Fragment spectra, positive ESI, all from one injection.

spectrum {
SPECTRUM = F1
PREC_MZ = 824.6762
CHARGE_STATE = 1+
93.0697(36) [C7H9+]; 95.0855(43) [C7H11+]; 109.1009(41) [C8H13+]; 121.1015(58) [C9H13+]; 131.0853(34) [C10H11+]
135.1173(41) [C10H15+]; 201.1632(40) [C15H21+]; 311.2579(32) [C19H35O3+]; 505.4229(100) [C32H57O4+]; 595.4781(39) [C35H65NO6+•]
}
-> The ion is C52H90NO6+. (p = 1.00). RT 19.3 min. CE 30.

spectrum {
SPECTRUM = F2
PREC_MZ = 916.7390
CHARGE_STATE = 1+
105.0697(51) [C8H9+]; 109.1009(50) [C8H13+]; 119.0850(48) [C9H11+]; 221.1745(49) [C11H25O4+]; 380.3010(43) [C19H42NO6+]
381.0031(45); 555.9539(43); 599.5000(97); 601.5214(100) [C42H67NO+•]; 856.0895(42)
}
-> The ion is C59H98NO6+. (p = 1.00). RT 19.3 min. CE 30.

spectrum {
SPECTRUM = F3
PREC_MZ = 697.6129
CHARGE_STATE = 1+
83.0855(29) [C6H11+]; 97.1010(42) [C7H13+]; 111.1167(23) [C8H15+]; 121.1009(22) [C9H13+]; 135.1167(20) [C10H15+]
201.1639(20) [C15H21+]; 267.2108(26) [C20H27+]; 285.2213(59) [C20H29O+]; 303.2316(100) [C20H31O2+]; 697.6119(57) [precursor]
}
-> Tentative composition C46H81O4+. Another ion of the same compound would help confirm this. (p = 0.71). RT 19.4 min. CE 30.

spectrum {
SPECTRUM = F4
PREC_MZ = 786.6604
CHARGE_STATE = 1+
88.1119(100); 89.1154(18); 95.0856(13) [C7H11+]; 107.0854(9) [C8H11+]; 109.1016(10) [C8H13+]
121.1014(15) [C9H13+]; 184.0735(15) [C9H12O4+•]; 491.4178(12); 557.4592(15); 585.4847(12)
}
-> The ion is C49H88NO6+. (p = 0.93). RT 19.4 min. CE 30.

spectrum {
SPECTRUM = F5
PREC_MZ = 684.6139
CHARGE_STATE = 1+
81.0697(25) [C6H9+]; 85.1010(18) [C6H13+]; 88.1122(22); 95.0855(44) [C7H11+]; 109.1010(19) [C8H13+]
383.3169(67); 397.3336(73); 411.3465(93) [C25H47O4+]; 425.3647(50); 565.5167(100) [C36H69O4+]
}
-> The ion is C41H82NO6+. (p = 0.99). RT 19.4 min. CE 30.

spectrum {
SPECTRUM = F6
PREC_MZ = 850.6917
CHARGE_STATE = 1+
91.0541(41) [C7H7+]; 93.0699(42) [C7H9+]; 95.0855(75) [C7H11+]; 109.1012(52) [C8H13+]; 119.0852(43) [C9H11+]
121.1013(48) [C9H13+]; 131.0858(41) [C10H11+]; 135.1173(45) [C10H15+]; 163.1482(42) [C12H19+]; 531.4396(100) [C34H59O4+]
}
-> The ion is C54H92NO6+. (p = 0.99). RT 19.4 min. CE 30.

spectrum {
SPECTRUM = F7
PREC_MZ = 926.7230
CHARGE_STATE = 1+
109.1013(54) [C8H13+]; 117.0699(49) [C9H9+]; 119.0857(47) [C9H11+]; 121.1007(62) [C9H13+]; 131.0852(100) [C10H11+]
145.1008(63) [C11H13+]; 159.1166(57) [C12H15+]; 201.1643(65) [C15H21+]; 323.2592(58); 607.4722(82) [C40H63O4+]
}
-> Likely formula C60H92O6 ([M+NH4]+, ion C60H96NO6+). (p = 0.98). RT 19.4 min. CE 30.

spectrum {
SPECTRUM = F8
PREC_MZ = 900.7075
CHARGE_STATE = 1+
95.0853(43) [C7H11+]; 117.0697(59) [C9H9+]; 119.0852(55) [C9H11+]; 121.1010(50) [C9H13+]; 131.0854(74) [C10H11+]
145.1011(54) [C11H13+]; 159.1166(43) [C12H15+]; 201.1636(76) [C15H21+]; 297.2421(100) [C18H33O3+]; 581.4558(94) [C38H61O4+]
}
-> Level 3: TG 55:11 | C58H90O6 | [M+NH4]+. Only the total of carbons and double bonds is known. RT 19.4 min. CE 30.

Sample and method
Organism or sample type: Caenorhabditis elegans
MS platform: Thermo Orbitrap ID-X Tribrid
Study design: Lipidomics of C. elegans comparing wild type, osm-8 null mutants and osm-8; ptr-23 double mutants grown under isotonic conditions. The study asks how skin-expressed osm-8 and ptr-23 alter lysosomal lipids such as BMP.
Sample: time: day 1 adult; material: whole worms (day 1 adults); medium: NGM plates with OP50, 51 mM NaCl; genotype: wild type; method: positive mode lipidomics, C18
Title: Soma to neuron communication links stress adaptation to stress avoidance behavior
